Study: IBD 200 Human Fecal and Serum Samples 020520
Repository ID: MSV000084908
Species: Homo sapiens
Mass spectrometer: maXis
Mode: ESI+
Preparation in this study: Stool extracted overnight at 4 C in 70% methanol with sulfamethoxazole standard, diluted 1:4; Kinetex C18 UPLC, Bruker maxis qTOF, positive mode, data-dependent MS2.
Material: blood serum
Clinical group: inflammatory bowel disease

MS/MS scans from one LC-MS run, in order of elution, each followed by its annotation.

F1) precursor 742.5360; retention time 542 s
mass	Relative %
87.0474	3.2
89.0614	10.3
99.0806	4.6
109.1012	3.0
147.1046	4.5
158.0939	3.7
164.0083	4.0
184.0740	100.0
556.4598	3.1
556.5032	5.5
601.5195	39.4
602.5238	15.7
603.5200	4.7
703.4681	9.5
Ion formula C41H77NO8P+; adduct and structure open. Class: Glycerophospholipids.
Assigned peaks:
- 99.0806 C6H11O+

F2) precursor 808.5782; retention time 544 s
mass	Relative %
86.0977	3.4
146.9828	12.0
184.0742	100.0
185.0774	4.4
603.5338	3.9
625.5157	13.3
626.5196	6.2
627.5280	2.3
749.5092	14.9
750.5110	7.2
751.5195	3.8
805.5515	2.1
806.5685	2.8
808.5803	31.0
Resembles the [M+Na]+ spectrum of PC 36:1 (m/z 810.5983); the precursor differs by -H2. That gives C44H84NO8P ([M+Na]+). The formula is firmer than the structure.
Assigned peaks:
- 146.9828 C2H5NaO4P+

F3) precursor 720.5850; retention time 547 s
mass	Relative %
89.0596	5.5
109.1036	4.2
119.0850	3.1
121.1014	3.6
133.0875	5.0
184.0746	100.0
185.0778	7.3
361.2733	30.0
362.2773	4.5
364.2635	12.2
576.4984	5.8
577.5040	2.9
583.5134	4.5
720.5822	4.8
ether phosphatidylcholine; PC O-32:0; C40H82NO7P; [M+H]+.
Assigned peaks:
- 583.5134 C39H67O3+ loss of CH16NO4P
- 364.2635 C18H39NO4P+

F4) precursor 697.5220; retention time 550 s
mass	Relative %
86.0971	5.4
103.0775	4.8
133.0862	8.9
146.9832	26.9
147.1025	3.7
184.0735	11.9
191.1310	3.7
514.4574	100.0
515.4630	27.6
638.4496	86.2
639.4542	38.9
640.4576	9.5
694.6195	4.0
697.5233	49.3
C37H75N2NaO6P+; most likely C37H75N2O6P as [M+Na]+. No structure assigned.
Assigned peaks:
- 146.9832 C2H5NaO4P+
- 86.0971 C5H12N+

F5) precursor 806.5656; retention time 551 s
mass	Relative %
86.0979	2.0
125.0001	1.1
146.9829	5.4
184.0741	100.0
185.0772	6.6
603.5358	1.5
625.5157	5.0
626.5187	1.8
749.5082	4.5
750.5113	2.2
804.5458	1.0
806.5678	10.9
C46H81NO8P+; most likely C46H80NO8P as [M+H]+. No structure assigned. Class: Glycerophospholipids.

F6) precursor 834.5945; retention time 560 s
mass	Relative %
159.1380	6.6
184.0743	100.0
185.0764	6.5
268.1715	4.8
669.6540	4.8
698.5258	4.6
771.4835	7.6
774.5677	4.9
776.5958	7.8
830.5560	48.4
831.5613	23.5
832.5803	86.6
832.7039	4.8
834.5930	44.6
Fragments are those of a phosphatidylcholine. Mass fits PC 40:6, C48H84NO8P, as [M+H]+.
Assigned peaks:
- 268.1715 C18H22NO+

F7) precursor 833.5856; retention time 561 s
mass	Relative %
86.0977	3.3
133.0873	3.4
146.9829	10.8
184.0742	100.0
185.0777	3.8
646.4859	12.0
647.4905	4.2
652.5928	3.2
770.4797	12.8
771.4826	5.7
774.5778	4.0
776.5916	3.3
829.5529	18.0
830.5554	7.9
Not annotated.

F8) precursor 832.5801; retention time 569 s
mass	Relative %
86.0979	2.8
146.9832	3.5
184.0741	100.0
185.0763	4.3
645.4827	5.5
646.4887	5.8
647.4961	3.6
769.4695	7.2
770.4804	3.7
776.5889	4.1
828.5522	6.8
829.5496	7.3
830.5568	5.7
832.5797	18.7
C48H83NO8P+; most likely C48H82NO8P as [M+H]+. No structure assigned.
Assigned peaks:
- 646.4887 C35H69NO7P+ loss of C13H14O

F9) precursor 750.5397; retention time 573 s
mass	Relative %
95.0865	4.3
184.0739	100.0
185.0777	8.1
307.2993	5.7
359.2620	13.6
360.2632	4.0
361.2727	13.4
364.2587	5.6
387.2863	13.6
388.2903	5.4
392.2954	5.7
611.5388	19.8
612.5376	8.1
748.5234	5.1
Ion formula C43H77NO7P+; adduct and structure open. Class: Glycerophospholipids.
Assigned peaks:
- 392.2954 C20H43NO4P+
- 359.2620 C23H35O3+
- 95.0865 C7H11+

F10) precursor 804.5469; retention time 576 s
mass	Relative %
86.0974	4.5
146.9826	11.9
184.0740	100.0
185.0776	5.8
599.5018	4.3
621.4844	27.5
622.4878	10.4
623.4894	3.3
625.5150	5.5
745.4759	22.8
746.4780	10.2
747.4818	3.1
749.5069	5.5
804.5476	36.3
Ion formula C44H80NNaO8P+; adduct and structure open. Class: Glycerophospholipids.
Assigned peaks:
- 146.9826 C2H5NaO4P+
- 86.0974 C5H12N+

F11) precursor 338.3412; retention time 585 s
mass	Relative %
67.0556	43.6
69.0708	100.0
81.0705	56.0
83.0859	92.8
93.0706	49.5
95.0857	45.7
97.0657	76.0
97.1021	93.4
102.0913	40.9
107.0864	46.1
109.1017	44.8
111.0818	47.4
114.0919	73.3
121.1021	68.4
Tentative: FA 22:1 amide (C22H43NO, [M+H]+). Belongs to fatty acid amide.
Assigned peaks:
- 121.1021 C9H13+
- 114.0919 C6H12NO+
- 111.0818 C7H11O+
- 109.1017 C8H13+
- 107.0864 C8H11+
- 97.1021 C7H13+
- 97.0657 C6H9O+
- 95.0857 C7H11+
- 93.0706 C7H9+
- 83.0859 C6H11+
- 81.0705 C6H9+
- 69.0708 C5H9+
- 67.0556 C5H7+

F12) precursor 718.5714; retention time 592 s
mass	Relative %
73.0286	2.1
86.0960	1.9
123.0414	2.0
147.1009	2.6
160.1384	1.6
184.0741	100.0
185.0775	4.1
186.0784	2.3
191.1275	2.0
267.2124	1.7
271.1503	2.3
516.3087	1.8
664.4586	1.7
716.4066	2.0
Level 3: PC O-32:1 | C40H80NO7P | [M+H]+.

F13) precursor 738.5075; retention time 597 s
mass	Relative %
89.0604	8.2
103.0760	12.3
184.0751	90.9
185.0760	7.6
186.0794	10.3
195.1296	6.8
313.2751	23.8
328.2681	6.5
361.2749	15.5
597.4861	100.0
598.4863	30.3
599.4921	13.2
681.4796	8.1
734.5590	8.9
Ion formula C41H73NO8P+; adduct and structure open. Class: Glycerophospholipids.
Assigned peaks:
- 361.2749 C23H37O3+
- 328.2681 C22H34NO+
- 313.2751 C19H37O3+
- 103.0760 C5H11O2+

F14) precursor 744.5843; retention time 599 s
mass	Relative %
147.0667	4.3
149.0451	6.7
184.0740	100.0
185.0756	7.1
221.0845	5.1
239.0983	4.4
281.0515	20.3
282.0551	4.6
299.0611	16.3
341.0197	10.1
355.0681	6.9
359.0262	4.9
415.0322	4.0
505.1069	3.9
[M+H]+ of PC O-34:2, C42H82NO7P (rule-based lipid annotation).
Assigned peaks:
- 147.0667 C6H11O4+

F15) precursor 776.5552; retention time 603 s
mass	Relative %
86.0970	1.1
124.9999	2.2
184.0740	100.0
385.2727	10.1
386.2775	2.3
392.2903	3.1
Ion formula C45H79NO7P+; adduct and structure open.
Assigned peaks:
- 385.2727 C18H42O6P+

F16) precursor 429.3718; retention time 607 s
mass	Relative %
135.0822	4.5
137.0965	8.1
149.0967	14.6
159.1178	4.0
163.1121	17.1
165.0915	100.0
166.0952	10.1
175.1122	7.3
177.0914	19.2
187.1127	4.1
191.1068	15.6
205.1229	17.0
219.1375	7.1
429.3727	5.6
Ion formula C29H49O2+; adduct and structure open. Class: Prenol lipids.
Assigned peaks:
- 429.3727 C29H49O2+ (precursor)
- 205.1229 C13H17O2+
- 187.1127 C13H15O+
- 175.1122 C12H15O+
- 165.0915 C10H13O2+
- 149.0967 C10H13O+
- 137.0965 C9H13O+
- 135.0822 C9H11O+
Chance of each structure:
- Cc1c(C)c2c(c(C)c1O)C=CC(C)(CCCC(C)CCCC(C)CCCC(C)C)O2 as [M+H]+ 12%
- Tocopherylquinone, CC1=C(C)C(=O)C(CCC(C)(O)CCCC(C)CCCC(C)CCCC(C)C)=C(C)C1=O as [M+H-H2O]+ 9%
- Cc1c(C)c2c(c(C)c1O)CCC(C)(CCCC(C)CCCC(C)CCCC(C)(C)O)O2 as [M+H-H2O]+ 4%
- 13-hydroxy-alpha-tocopherol, Cc1c(C)c2c(c(C)c1O)CCC(C)(CCCC(C)CCCC(C)CCCC(C)CO)O2 as [M+H-H2O]+ 3%
- something else 72%

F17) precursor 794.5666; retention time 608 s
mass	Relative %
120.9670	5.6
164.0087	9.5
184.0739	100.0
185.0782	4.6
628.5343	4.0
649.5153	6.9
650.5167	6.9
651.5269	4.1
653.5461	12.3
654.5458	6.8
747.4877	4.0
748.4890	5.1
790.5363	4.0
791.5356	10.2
Ion formula C45H81NO8P+; adduct and structure open.
Assigned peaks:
- 628.5343 C40H70NO4+ loss of C5H11O4P

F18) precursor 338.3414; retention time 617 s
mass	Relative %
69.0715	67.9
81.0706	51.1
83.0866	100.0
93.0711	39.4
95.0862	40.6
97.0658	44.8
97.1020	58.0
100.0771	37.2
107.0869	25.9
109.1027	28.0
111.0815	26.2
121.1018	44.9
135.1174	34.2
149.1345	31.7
Tentative: FA 22:1 amide (C22H43NO, [M+H]+). Double-bond position and branching are not determined.
Assigned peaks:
- 149.1345 C11H17+ loss of C11H27NO
- 135.1174 C10H15+
- 121.1018 C9H13+
- 111.0815 C7H11O+
- 109.1027 C8H13+
- 107.0869 C8H11+
- 100.0771 C5H10NO+
- 97.1020 C7H13+
- 97.0658 C6H9O+
- 95.0862 C7H11+
- 93.0711 C7H9+
- 83.0866 C6H11+
- 81.0706 C6H9+
- 69.0715 C5H9+

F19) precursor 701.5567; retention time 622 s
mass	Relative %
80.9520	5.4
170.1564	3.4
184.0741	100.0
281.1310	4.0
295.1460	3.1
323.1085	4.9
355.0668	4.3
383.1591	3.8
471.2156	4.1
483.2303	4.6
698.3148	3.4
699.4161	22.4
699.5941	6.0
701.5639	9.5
Level 3: SM 34:2;O2 | C39H77N2O6P | [M+H]+.

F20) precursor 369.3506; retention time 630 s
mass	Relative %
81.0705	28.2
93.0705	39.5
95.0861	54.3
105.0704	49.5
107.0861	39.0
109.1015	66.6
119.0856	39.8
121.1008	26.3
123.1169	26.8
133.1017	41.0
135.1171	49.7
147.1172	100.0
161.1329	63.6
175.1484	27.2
Ion formula C27H45+; adduct and structure open. Class: Steroids and steroid derivatives.
Assigned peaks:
- 161.1329 C12H17+
- 147.1172 C11H15+
- 135.1171 C10H15+
- 133.1017 C10H13+
- 123.1169 C9H15+
- 119.0856 C9H11+
- 109.1015 C8H13+
- 107.0861 C8H11+
- 105.0704 C8H9+
- 95.0861 C7H11+
- 93.0705 C7H9+
- 81.0705 C6H9+

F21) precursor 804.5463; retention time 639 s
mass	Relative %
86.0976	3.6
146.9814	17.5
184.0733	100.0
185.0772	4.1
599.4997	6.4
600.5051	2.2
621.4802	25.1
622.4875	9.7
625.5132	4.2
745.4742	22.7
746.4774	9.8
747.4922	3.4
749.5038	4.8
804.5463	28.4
Ion formula C44H80NNaO8P+; adduct and structure open. Class: Glycerophospholipids.

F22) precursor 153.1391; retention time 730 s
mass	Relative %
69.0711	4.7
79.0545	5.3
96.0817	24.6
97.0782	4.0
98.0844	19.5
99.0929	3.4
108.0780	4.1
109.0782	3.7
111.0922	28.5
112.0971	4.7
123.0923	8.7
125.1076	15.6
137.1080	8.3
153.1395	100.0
Tentative: 1,8-Diazabicyclo[5.4.0]undec-7-ene (C9H16N2, [M+H]+), C1CCN2CCCCCC2=N1, or a close isomer.
Assigned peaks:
- 153.1395 C9H17N2+ (precursor)
- 137.1080 C8H13N2+ loss of CH4
- 125.1076 C7H13N2+ loss of C2H4
- 123.0923 C7H11N2+ loss of C2H6
- 111.0922 C6H11N2+ loss of C3H6
- 96.0817 C6H10N+ loss of C3H7N
- 79.0545 C6H7+ loss of C3H10N2
- 69.0711 C5H9+ loss of C4H8N2
